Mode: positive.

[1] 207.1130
119.0498 5 C8H7O+
135.0809 3
137.1078 4 C8H13N2+
147.0921 100 C9H11N2+
148.0957 3
207.1136 31 C11H15N2O2+ (precursor)
Call: Composition C11H15N2O2+; not identified further. Eluted at 7.8 min.

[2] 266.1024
70.0660 5 C4H8N+
154.0482 10
168.0648 5
177.0791 7 C10H11NO2+•
178.0868 29 C10H12NO2+
220.0980 16 C12H14NO3+
220.1344 9
248.0921 11 C13H14NO4+
248.1304 8
266.1026 100 C13H16NO5+ (precursor)
Call: Best ion formula, uncertain: C13H16NO5+. Eluted at 7.8 min.

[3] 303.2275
70.0660 21 C4H8N+
86.0973 96 C5H12N+
96.0452 31 C5H6NO+
136.1127 25 C9H14N+
144.1025 100 C7H14NO2+
164.1076 40 C10H14NO+
178.0868 24
258.1351 21
267.2075 34 C15H27N2O2+
285.2184 55 C15H29N2O3+
Call: Best ion formula, uncertain: C15H31N2O4+. Eluted at 7.8 min.

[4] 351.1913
70.0660 25 C4H8N+
86.0973 22 C5H12N+
158.1181 100 C8H16NO2+
177.0552 16 C10H9O3+
192.0662 21 C10H10NO3+
213.1239 26 C10H17N2O3+
253.1164 14
273.1242 60 C15H17N2O3+
315.1361 14
333.1451 23
Call: C18H27N2O5+; most likely C18H26N2O5 as [M+H]+. No structure assigned. Eluted at 7.8 min.

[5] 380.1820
70.0660 22 C4H8N+
72.0817 35 C4H10N+
86.0972 43 C5H12N+
96.0451 43 C5H6NO+
120.0813 52 C8H10N+
182.1545 37 C11H20NO+
219.1505 31 C13H19N2O+
221.1292 100 C12H17N2O2+
277.1921 41 C16H25N2O2+
339.0869 19
Call: C18H26N3O6+; most likely C18H25N3O6 as [M+H]+. No structure assigned. Eluted at 7.7 min.

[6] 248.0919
86.0972 8
184.0975 6
202.0871 100 C12H12NO2+
212.0982 6
220.0977 23 C12H14NO3+
225.0345 4
230.0824 8 C13H12NO3+
230.1407 6
231.0656 6 C13H11O4+
248.0930 87 C13H14NO4+ (precursor)
Call: Composition C13H14NO4+; not identified further. Eluted at 7.8 min.

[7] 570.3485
70.0659 81 C4H8N+
72.0815 11 C4H10N+
84.0448 8 C4H6NO+
86.0972 46 C5H12N+
110.0716 9 C5H8N3+
116.0710 11 C5H10NO2+
185.1655 27 C10H21N2O+
211.1454 11 C11H19N2O2+
213.1604 34 C11H21N2O2+
245.1140 100 C10H17N2O5+
Call: C27H48N5O8+; most likely C27H47N5O8 as [M+H]+. No structure assigned. Class: Polypeptides. Eluted at 7.7 min.

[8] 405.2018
70.0660 22 C4H8N+
86.0972 34 C5H12N+
164.1076 100 C10H14NO+
177.0553 37 C10H9O3+
194.1185 22 C11H16NO2+
196.1339 54 C11H18NO2+
212.1288 32 C11H18NO3+
220.0980 25 C12H14NO3+
244.0976 32 C14H14NO3+
357.1819 92 C20H25N2O4+
Call: Composition C21H29N2O6+; not identified further. Eluted at 7.8 min.

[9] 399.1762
70.0660 66 C4H8N+
72.0816 46 C4H10N+
86.0972 93 C5H12N+
101.0717 70 C4H9N2O+
116.0713 35 C5H10NO2+
144.1026 28 C7H14NO2+
177.1030 95 C10H13N2O+
195.1136 100 C10H15N2O2+
267.1342 30 C13H19N2O4+
381.1649 49
Call: Formula C18H26N2O8 ([M+H]+), rings plus double bonds: 7. No structure assigned. Eluted at 7.8 min.

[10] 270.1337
70.0660 8 C4H8N+
74.0245 5 C2H4NO2+
122.0606 5 C7H8NO+
173.0927 9
198.0919 100 C13H12NO+
211.0764 4
224.1289 14 C12H18NO3+
225.1590 4
252.1237 9 C13H18NO4+
253.0973 11
Call: C13H20NO5+; most likely C13H19NO5 as [M+H]+. No structure assigned. Eluted at 7.8 min.

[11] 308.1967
72.0816 12 C4H10N+
86.0972 14 C5H12N+
96.0451 77 C5H6NO+
118.0868 11 C5H12NO2+
130.0867 16 C6H12NO2+
168.1389 11 C10H18NO+
177.0552 100 C10H9O3+
221.0430 11
263.1755 9
308.1980 47 C16H26N3O3+ (precursor)
Call: Best ion formula, uncertain: C16H26N3O3+. Eluted at 7.8 min.

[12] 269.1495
70.0660 34 C4H8N+
86.0971 29 C5H12N+
166.1231 36 C10H16NO+
179.1186 38 C10H15N2O+
181.0981 36 C9H13N2O2+
209.1290 47 C11H17N2O2+
241.1196 27 C11H17N2O4+
251.1410 62 C13H19N2O3+
252.1234 27 C13H18NO4+
269.1509 100 C13H21N2O4+ (precursor)
Call: Composition C13H21N2O4+; not identified further. Eluted at 7.8 min.

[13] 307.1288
70.0659 34 C4H8N+
96.0451 28 C5H6NO+
116.0712 37 C5H10NO2+
120.0813 62 C8H10N+
132.0815 29 C9H10N+
189.1029 100 C11H13N2O+
211.1447 79
217.0961 43
261.1244 46 C14H17N2O3+
307.1308 46 C15H19N2O5+ (precursor)
Call: C15H19N2O5+; most likely C15H18N2O5 as [M+H]+. No structure assigned. Eluted at 7.7 min.

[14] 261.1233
70.0660 35 C4H8N+
86.0972 32 C5H12N+
120.0814 24 C8H10N+
132.1026 10
136.0763 27 C8H10NO+
197.1291 11
215.1188 12 C13H15N2O+
220.1177 9
244.0977 77 C14H14NO3+
261.1246 100 C14H17N2O3+ (precursor)
Call: Composition C14H17N2O3+; not identified further. Class: Carboxylic acids and derivatives. Eluted at 7.8 min.

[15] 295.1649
60.0453 8 C2H6NO+
70.0659 6 C4H8N+
86.0973 15 C5H12N+
102.0557 7 C4H8NO2+
120.0814 40 C8H10N+
136.0762 5 C8H10NO+
154.0863 6 C8H12NO2+
166.0869 32 C9H12NO2+
249.1600 7 C14H21N2O2+
295.1660 100 C15H23N2O4+ (precursor)
Call: C15H23N2O4+; most likely C15H22N2O4 as [M+H]+. No structure assigned. Eluted at 7.8 min.

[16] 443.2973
70.0660 59 C4H8N+
72.0816 33 C4H10N+
86.0973 100 C5H12N+
116.0712 16 C5H10NO2+
173.0929 24 C7H13N2O3+
175.1196 55 C6H15N4O2+
229.1557 21 C11H21N2O3+
271.1777 42 C12H23N4O3+
359.1902 23
443.2985 94 C20H39N6O5+ (precursor)
Call: C20H39N6O5+; most likely C20H38N6O5 as [M+H]+. No structure assigned. Eluted at 7.8 min.

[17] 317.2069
70.0660 4
86.0973 25 C5H12N+
87.1005 7
112.1128 6 C7H14N+
121.0655 3
157.1341 15 C8H17N2O+
158.1182 100 C8H16NO2+
158.1369 14
200.1290 6 C10H18NO3+
271.2017 6
Call: C15H29N2O5+; most likely C15H28N2O5 as [M+H]+. No structure assigned. Eluted at 7.8 min.

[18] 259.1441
70.0660 5 C4H8N+
81.0344 5 C5H5O+
84.0452 6 C4H6NO+
112.0400 15 C5H6NO2+
112.0763 6 C6H10NO+
120.0814 15 C8H10N+
131.0497 14 C9H7O+
219.1136 11 C12H15N2O2+
241.2000 7
259.1442 100 C15H19N2O2+ (precursor)
Call: Best ion formula, uncertain: C15H19N2O2+. Possibly formed in the source. Eluted at 7.8 min.

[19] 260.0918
86.0972 6
103.0549 10 C8H7+
107.0497 12 C7H7O+
112.0399 37 C5H6NO2+
120.0813 25 C8H10N+
131.0496 37 C9H7O+
149.0602 8 C9H9O2+
191.1185 5
219.1135 23
260.0924 100 C14H14NO4+ (precursor)
Call: Best ion formula, uncertain: C14H14NO4+. Another ion of the same compound would help confirm this. Eluted at 7.7 min.

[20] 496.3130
70.0660 71 C4H8N+
169.0978 19 C8H13N2O2+
169.1341 39 C9H17N2O+
174.1131 24 C8H16NO3+
197.1290 66 C10H17N2O2+
229.1556 100 C11H21N2O3+
268.1663 31 C13H22N3O3+
269.1133 14 C10H15N5O4+•
300.1932 22 C14H26N3O4+
478.2614 19
Call: C24H42N5O6+; most likely C24H41N5O6 as [M+H]+. No structure assigned. Eluted at 7.7 min.

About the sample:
Source given for the study: cereal vinegar sediment (food)
Acquired on: Q Exactive HF-X
Sample metadata: method: positive mode, HSS T3, Q Exactive HF-X; material: cereal vinegar sediment; extract: 80% methanol
Data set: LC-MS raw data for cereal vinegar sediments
